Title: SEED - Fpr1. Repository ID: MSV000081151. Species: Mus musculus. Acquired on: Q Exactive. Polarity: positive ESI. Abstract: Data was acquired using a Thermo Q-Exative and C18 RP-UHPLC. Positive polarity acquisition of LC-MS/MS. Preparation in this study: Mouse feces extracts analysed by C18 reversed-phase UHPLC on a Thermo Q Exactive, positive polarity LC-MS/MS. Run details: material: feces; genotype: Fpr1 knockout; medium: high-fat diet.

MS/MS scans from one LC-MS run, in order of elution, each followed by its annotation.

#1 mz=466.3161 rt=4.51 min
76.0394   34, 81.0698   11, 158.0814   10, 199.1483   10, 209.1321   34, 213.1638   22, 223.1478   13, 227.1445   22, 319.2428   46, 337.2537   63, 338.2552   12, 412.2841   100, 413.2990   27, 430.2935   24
Tentative: glycocholic acid (C26H43NO6, [M+H]+), CC(CCC(=O)NCC(=O)O)C1CCC2C3C(O)CC4CC(O)CCC4(C)C3CC(O)C12C, or a close isomer.

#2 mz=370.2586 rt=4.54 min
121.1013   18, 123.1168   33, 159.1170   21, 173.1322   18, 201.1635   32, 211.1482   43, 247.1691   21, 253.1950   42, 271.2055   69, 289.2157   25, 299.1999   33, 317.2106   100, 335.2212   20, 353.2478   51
C20H36NO5+; most likely C20H32O5 as [M+NH4]+. No structure assigned. Estimated probability 0.96.

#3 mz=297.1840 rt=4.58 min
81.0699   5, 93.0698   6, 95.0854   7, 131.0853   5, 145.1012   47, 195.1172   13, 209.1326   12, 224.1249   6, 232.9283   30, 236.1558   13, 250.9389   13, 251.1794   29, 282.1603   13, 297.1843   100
Ion formula C20H25O2+; adduct and structure open. Likely class: Prenol lipids. Estimated probability 1.00.

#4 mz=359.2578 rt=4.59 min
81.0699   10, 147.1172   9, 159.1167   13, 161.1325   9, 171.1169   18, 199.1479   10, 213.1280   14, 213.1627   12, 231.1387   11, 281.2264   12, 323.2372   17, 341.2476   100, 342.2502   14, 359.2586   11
Ion formula C23H35O3+; adduct and structure open. Estimated probability 1.00.

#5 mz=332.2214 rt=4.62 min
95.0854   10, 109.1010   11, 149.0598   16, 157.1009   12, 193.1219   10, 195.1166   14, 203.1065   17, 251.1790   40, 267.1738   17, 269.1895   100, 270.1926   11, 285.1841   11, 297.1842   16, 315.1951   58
Ion formula C20H30NO3+; adduct and structure open. Estimated probability 1.00.

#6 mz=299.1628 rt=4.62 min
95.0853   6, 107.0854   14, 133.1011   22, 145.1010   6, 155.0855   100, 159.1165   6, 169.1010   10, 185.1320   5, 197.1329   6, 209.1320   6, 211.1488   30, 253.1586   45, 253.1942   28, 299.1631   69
Ion formula C19H23O3+; adduct and structure open. Estimated probability 1.00.
Structure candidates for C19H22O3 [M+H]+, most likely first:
CC(=O)c1ccc2c(c1)C1C(=O)OCC3(C)CCCC2(C)C13 0.07
CC(C)c1ccc2c(c1)C(=O)CC1C3(C)CCCC21OC3=O 0.04
none of these 0.89

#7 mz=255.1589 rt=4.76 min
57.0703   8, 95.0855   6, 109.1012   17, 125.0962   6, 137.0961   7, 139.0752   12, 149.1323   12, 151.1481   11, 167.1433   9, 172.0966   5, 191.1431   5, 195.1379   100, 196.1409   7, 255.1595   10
C14H23O4+; most likely C14H22O4 as [M+H]+. No structure assigned. Estimated probability 0.90.

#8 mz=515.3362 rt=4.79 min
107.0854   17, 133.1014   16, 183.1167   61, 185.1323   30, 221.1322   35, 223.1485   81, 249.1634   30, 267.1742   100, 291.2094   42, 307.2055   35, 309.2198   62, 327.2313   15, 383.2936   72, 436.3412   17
Peaks explained: 267.1742 C19H23O+, 223.1485 C17H19+. Ion formula C31H47O6+; adduct and structure open. Estimated probability 0.97.
Structure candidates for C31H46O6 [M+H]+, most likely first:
Poricoic acid I, C=C(C)C1CC=C2C(=CCC3(C)C(C(CCC(CO)=C(C)C)C(=O)O)C(O)CC23C)C1(C)CCC(=O)O 0.09
poricoic acid D, C=C(C)C1CC=C2C(=CCC3(C)C(C(CCC(=C)C(C)(C)O)C(=O)O)C(O)CC23C)C1(C)CCC(=O)O 0.04
none of these 0.87

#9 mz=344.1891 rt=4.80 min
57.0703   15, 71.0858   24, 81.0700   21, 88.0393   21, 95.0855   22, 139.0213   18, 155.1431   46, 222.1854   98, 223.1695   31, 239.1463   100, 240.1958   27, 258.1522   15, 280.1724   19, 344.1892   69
C17H30NO4S+; most likely C17H29NO4S as [M+H]+. No structure assigned. Estimated probability 0.78.

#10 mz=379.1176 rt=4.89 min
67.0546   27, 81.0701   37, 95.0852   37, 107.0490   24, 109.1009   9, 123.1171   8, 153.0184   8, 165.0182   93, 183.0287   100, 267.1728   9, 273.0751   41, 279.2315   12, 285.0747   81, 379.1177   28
Fragments: 285.0747 C16H13O5+, 273.0751 C15H13O5+, 183.0287 C8H7O5+, 165.0182 C8H5O4+. C22H19O6+; most likely C22H18O6 as [M+H]+. No structure assigned. Likely class: Diarylheptanoids. Estimated probability 0.97.
Structure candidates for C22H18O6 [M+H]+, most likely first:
Phelligrin A, O=C1CC(c2ccc(O)cc2)Oc2cc(O)c(Cc3ccccc3O)c(O)c21 0.26
O=C1CC(c2ccc(O)cc2)Oc2c(Cc3ccccc3O)c(O)cc(O)c21 (in silico) 0.05
none of these 0.69

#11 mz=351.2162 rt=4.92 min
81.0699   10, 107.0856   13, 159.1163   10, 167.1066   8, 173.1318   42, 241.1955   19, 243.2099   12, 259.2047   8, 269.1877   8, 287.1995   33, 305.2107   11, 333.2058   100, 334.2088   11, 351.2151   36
C20H31O5+; most likely C20H30O5 as [M+H]+. No structure assigned. Estimated probability 0.95.

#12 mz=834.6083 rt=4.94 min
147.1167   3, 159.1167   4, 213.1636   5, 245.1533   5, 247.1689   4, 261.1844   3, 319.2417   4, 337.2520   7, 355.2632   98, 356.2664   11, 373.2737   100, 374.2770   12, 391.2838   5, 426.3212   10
Fragment formulas: 426.3212 C24H44NO5+, 373.2737 C24H37O3+, 355.2632 C24H35O2+. Best ion formula, uncertain: C48H84NO10+. Estimated probability 0.62.

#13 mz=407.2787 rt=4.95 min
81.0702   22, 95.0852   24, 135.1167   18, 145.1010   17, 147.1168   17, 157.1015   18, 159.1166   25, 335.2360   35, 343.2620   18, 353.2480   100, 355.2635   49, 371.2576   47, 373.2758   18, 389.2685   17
Level 3: C24H38O5 | [M+H]+ | CC(CCC(=O)O)C1CCC2C3C(=O)C(O)C4CC(O)CCC4(C)C3CCC12C or isomer

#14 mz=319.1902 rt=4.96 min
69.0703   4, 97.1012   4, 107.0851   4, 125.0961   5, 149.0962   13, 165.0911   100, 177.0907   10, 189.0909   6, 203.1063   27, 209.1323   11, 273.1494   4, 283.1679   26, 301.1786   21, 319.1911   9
Assigned ions: 203.1063 C13H15O2+, 165.0911 C10H13O2+. Ion formula C19H27O4+; adduct and structure open. Estimated probability 1.00.

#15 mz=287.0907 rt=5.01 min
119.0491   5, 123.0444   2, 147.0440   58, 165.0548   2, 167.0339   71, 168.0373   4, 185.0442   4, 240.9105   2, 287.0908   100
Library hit: Sakuranetin; C16H14O5; [M+H]+; COc1cc(O)c2c(c1)OC(c1ccc(O)cc1)CC2=O. Stereochemistry is not determined.

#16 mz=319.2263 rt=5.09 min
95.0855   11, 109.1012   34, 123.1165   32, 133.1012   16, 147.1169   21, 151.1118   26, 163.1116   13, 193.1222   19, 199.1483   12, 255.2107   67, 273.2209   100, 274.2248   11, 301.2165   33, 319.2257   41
Ion formula C20H31O3+; adduct and structure open. Estimated probability 1.00.

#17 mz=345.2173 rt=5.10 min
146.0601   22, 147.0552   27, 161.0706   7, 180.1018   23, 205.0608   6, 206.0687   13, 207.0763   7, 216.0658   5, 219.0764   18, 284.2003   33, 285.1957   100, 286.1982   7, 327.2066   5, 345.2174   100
C20H29N2O3+; most likely C20H28N2O3 as [M+H]+. No structure assigned. Estimated probability 0.86.

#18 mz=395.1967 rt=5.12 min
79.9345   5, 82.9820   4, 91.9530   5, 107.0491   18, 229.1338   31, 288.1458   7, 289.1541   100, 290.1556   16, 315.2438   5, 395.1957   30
C23H27N2O4+; most likely C23H26N2O4 as [M+H]+. No structure assigned. Estimated probability 0.96.

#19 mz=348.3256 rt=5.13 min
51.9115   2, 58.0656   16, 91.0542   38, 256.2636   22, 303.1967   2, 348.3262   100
Peaks explained: 256.2636 C16H34NO+, 91.0542 C7H7+, 58.0656 C3H8N+. C23H42NO+; most likely C23H42NO as [M]+. No structure assigned. Likely class: Benzene and substituted derivatives. Estimated probability 0.95.
Structure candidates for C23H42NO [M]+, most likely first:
C[N+](C)(CCCCCCCCCCCCCCO)Cc1ccccc1 (in silico) 0.18
none of these 0.82

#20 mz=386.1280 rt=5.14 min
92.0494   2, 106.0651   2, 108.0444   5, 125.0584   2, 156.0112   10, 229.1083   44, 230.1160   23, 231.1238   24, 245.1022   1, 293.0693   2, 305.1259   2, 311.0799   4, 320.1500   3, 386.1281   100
Main product ions: 231.1238 C12H15N4O+, 229.1083 C12H13N4O+, 156.0112 C6H6NO2S+, 108.0444 C6H6NO+. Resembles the [M+H]+ spectrum of Sulfapyrazole (Cc1cc(NS(=O)(=O)c2ccc(N)cc2)n(-c2ccccc2)n1, m/z 329.1067); the precursor differs by +C2H3NO. 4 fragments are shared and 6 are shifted. Ion C18H20N5O3S+, neutral C18H19N5O3S. Treat the relationship as a lead only.

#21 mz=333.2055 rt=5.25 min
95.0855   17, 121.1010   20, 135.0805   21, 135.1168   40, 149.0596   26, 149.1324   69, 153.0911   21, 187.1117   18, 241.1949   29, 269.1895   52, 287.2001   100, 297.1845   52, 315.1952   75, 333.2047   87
Fragment formulas: 315.1952 C20H27O3+, 287.2001 C19H27O2+, 149.1324 C11H17+. C20H29O4+; most likely C20H28O4 as [M+H]+. No structure assigned. Estimated probability 0.91.
Structure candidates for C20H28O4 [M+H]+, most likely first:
pinusolidic acid, C=C1CCC2C(C)(C(=O)O)CCCC2(C)C1CCC1=CCOC1=O 0.26
CC1CCC2C3(C)CCCC2(OC3=O)C1(C)CCC1=CC(=O)OC1 0.07
none of these 0.67

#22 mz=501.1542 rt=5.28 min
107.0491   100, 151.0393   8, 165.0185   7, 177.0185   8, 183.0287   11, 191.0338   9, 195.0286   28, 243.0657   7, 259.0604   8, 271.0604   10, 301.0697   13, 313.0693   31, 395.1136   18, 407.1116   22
C29H25O8+; most likely C29H24O8 as [M+H]+. No structure assigned. Estimated probability 0.97.
Structure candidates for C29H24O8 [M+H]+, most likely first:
gericudranin D, O=C1c2c(O)c(Cc3ccc(O)cc3)c(O)c(Cc3ccc(O)cc3)c2OC(c2ccc(O)cc2)C1O 0.13
none of these 0.87

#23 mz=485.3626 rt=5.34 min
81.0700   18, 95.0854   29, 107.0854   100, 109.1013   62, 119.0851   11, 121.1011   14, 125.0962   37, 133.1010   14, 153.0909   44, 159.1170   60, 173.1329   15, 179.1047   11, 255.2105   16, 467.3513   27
Fragment formulas: 109.1013 C8H13+, 107.0854 C8H11+. Ion formula C31H49O4+; adduct and structure open. Estimated probability 0.99.

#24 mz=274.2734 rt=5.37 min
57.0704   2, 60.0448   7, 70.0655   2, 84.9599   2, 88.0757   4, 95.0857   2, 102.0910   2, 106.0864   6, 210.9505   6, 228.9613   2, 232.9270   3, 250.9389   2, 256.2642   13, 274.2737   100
Ion formula C16H36NO2+; adduct and structure open. Estimated probability 1.00.

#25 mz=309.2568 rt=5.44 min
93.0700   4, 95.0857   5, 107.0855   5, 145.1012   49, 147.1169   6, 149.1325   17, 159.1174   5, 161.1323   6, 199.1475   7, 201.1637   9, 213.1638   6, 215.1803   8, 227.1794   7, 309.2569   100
Ion formula C23H33+; adduct and structure open. Possibly formed in the source. Estimated probability 0.96.

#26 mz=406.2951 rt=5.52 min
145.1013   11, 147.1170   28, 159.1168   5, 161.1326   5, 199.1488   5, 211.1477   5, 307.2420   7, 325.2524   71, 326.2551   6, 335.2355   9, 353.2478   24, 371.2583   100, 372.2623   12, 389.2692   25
C24H40NO4+; most likely C24H36O4 as [M+NH4]+. No structure assigned. Estimated probability 0.98.
Structure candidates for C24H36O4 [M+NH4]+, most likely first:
3,12-Diketocholanic acid, CC(CCC(=O)O)C1CCC2C3CCC4CC(=O)CCC4(C)C3CC(=O)C12C 0.45
3,7-Diketocholanic acid, CC(CCC(=O)O)C1CCC2C3C(=O)CC4CC(=O)CCC4(C)C3CCC12C 0.07
none of these 0.48

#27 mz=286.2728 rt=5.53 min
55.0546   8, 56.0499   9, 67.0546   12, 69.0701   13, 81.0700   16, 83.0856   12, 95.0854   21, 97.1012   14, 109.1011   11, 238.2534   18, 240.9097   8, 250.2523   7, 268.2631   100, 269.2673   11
Main product ions: 268.2631 C17H34NO+, 238.2534 C16H32N+, 97.1012 C7H13+, 95.0854 C7H11+, 81.0700 C6H9+, 69.0701 C5H9+. C17H36NO2+; most likely C17H35NO2 as [M+H]+. No structure assigned. Likely class: Organooxygen compounds. Estimated probability 0.95.

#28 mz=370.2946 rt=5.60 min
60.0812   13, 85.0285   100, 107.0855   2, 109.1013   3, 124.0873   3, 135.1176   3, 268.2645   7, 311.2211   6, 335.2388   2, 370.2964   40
[M+H]+ of CAR 14:1, C21H39NO4 (rule-based lipid annotation).

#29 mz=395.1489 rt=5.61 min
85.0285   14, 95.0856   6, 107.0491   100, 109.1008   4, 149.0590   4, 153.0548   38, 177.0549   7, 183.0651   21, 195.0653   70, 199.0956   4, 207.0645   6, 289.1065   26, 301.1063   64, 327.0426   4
Assigned ions: 301.1063 C17H17O5+, 195.0653 C10H11O4+, 153.0548 C8H9O3+, 107.0491 C7H7O+. Ion formula C23H23O6+; adduct and structure open. Estimated probability 1.00.

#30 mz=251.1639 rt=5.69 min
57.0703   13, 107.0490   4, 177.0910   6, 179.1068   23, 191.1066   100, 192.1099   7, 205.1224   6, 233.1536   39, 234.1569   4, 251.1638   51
Assigned ions: 233.1536 C15H21O2+, 205.1224 C13H17O2+, 191.1066 C12H15O2+, 179.1068 C11H15O2+, 177.0910 C11H13O2+, 57.0703 C4H9+. C15H23O3+; most likely C15H22O3 as [M+H]+. No structure assigned. Estimated probability 0.96.

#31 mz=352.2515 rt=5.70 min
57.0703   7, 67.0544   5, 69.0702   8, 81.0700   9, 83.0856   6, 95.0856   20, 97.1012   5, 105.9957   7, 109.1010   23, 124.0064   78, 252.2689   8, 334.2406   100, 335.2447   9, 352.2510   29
C17H38NO4S+; most likely C17H37NO4S as [M+H]+. No structure assigned. Estimated probability 0.98.
Structure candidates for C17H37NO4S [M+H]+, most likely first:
Capnine, CC(C)CCCCCCCCCCCC(O)C(N)CS(=O)(=O)O 0.30
CCCCCCCCCCCCCCC(O)C(N)CS(=O)(=O)O (in silico) 0.08
none of these 0.62

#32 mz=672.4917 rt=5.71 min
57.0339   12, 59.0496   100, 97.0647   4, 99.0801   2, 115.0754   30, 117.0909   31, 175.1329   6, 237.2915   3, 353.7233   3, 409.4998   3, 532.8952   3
C33H70NO12+; most likely C33H66O12 as [M+NH4]+. No structure assigned. Estimated probability 0.97.
Structure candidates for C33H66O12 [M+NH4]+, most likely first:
CC(O)COC(C)COC(C)COC(C)COC(C)COC(C)COC(C)COC(C)COC(C)COC(C)COCC1CO1 (in silico) 0.08
CC(CO)OCC(C)OCC(C)OCC(C)OCC(C)OCC(C)OCC(C)OCC(C)OCC(C)OCC(C)OCC1CO1 (in silico) 0.03
none of these 0.89

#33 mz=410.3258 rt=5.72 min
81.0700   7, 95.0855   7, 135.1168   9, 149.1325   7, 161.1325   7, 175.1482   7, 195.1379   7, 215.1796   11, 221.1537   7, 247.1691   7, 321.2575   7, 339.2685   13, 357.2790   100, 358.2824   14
Main product ions: 357.2790 C24H37O2+, 339.2685 C24H35O+, 215.1796 C16H23+. [M+NH4]+, C24H40O4, CC(CCC(=O)O)C1CCC2C3CCC4CC(O)CCC4(C)C3CC(O)C12C, Deoxycholic acid [level 2] Alternative with the same formula: ChenoDeoxyCholic acid (CC(CCC(=O)O)C1CCC2C3C(O)CC4CC(O)CCC4(C)C3CCC12C).
